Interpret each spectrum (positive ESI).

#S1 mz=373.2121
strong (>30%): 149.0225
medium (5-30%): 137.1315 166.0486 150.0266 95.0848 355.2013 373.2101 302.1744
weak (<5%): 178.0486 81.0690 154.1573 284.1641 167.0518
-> Main product ions: 149.0225 C8H5O3+, 137.1315 C10H17+, 95.0848 C7H11+. Ion C21H29N2O4+, likely [M+H]+ of C21H28N2O4; structure open. Class: Benzene and substituted derivatives. Confidence 0.96. Eluted at 4.5 min.

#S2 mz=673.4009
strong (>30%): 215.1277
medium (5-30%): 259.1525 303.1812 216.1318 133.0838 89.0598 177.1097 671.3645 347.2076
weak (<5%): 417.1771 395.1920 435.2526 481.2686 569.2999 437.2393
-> Main product ions: 395.1920 C17H31O10+, 215.1277 C11H19O4+, 89.0598 C4H9O2+. Ion C31H61O15+, likely [M+H]+ of C31H60O15; structure open. Confidence 0.93. Eluted at 4.6 min.
Candidates for C31H60O15 [M+H]+, with the chance of each: O=C(O)CCCCCCCC(=O)OCCOCCOCCOCCOCCOCCOCCOCCOCCOCCOCCO (in silico) 0.18; not listed 0.82

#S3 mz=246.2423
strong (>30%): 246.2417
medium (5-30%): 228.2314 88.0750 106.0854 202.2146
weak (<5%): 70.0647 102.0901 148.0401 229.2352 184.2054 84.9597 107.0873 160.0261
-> Fragment formulas: 228.2314 C14H30NO+, 184.2054 C12H26N+. Composition C14H32NO2+; not identified further. Confidence 1.00. Eluted at 4.6 min.

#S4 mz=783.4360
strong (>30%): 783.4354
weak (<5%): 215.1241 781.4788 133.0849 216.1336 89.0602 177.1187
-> Ion C35H68NaO17+, likely [M+Na]+ of C35H68O17; structure open. Another ion of the same compound would help confirm this. Confidence 0.90. Eluted at 4.6 min.

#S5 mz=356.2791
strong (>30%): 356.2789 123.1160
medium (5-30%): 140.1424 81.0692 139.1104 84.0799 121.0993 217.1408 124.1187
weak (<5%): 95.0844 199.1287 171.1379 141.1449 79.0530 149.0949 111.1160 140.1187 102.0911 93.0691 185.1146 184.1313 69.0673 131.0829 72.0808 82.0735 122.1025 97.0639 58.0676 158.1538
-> Ion C20H38NO4+, likely [M+H]+ of C20H37NO4; structure open. Class: Fatty Acyls. Confidence 0.97. Eluted at 4.8 min.
Candidates for C20H37NO4 [M+H]+, with the chance of each: COC(=O)CCCCCCCCC(=O)OC1CC(C)(C)NC(C)(C)C1 (in silico) 0.20; not listed 0.80

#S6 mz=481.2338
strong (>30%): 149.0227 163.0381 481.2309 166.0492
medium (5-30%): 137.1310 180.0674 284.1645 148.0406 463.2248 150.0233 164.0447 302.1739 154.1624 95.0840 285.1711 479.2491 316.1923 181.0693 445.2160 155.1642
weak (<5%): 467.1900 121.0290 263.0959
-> Ion C27H33N2O6+, likely [M+H]+ of C27H32N2O6; structure open. Class: Benzene and substituted derivatives. Confidence 0.99. Eluted at 5.3 min.

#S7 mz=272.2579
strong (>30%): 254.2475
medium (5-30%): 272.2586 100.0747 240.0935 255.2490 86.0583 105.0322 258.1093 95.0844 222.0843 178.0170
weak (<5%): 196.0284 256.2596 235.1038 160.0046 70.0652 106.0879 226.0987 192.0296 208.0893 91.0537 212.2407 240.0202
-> Composition C16H34NO2+; not identified further. Confidence 1.00. Eluted at 5.4 min.

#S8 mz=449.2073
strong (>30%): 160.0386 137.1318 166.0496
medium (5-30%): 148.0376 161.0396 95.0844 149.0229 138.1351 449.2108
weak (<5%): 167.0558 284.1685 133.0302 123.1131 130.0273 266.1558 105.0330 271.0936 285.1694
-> Ion C26H29N2O5+, likely [M+H]+ of C26H28N2O5; structure open. Confidence 0.97. Eluted at 5.8 min.

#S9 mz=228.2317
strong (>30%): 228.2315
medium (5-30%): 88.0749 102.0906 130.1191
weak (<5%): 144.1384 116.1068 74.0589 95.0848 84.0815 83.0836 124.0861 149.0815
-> Ion C14H30NO+, likely [M+H]+ of C14H29NO; structure open. Class: Fatty Acyls. Confidence 0.98. Eluted at 7.0 min.
Candidates for C14H29NO [M+H]+, with the chance of each: Tetradecanamide, CCCCCCCCCCCCCC(N)=O 0.30; NN-Dimethyllauramide, CCCCCCCCCCCC(=O)N(C)C 0.09; not listed 0.61

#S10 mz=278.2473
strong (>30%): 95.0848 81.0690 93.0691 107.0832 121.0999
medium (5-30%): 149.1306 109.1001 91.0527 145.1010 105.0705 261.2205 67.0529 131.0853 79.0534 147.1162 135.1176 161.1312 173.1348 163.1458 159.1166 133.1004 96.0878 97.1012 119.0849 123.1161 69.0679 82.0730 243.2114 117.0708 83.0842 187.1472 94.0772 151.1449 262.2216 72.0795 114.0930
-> Fragment formulas: 145.1010 C11H13+, 109.1001 C8H13+, 105.0705 C8H9+, 95.0848 C7H11+, 93.0691 C7H9+, 81.0690 C6H9+. Composition C18H32NO+; not identified further. Confidence 0.98. Eluted at 7.1 min.

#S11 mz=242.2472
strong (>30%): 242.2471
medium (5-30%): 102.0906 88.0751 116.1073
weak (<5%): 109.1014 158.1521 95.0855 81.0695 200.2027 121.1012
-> Assigned ions: 102.0906 C5H12NO+, 88.0751 C4H10NO+. Ion C15H32NO+, likely [M+H]+ of C15H31NO; structure open. Class: Fatty Acyls. Confidence 0.95. Eluted at 7.3 min.
Candidates for C15H31NO [M+H]+, with the chance of each: Pentadecanamide, CCCCCCCCCCCCCCC(N)=O 0.45; not listed 0.55

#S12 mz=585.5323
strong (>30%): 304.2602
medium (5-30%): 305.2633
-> Composition C36H70N2NaO2+; not identified further. Confidence 0.94. Eluted at 8.0 min.

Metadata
Source given for the study: Marine Sediment
MS platform: impact
Extract: 50% methanol
Method: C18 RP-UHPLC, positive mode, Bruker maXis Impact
Material: marine reef sediment
Data set: SEED Sediment Samples Dec 2018
Keywords: Marine Sediment, Reef, Soil
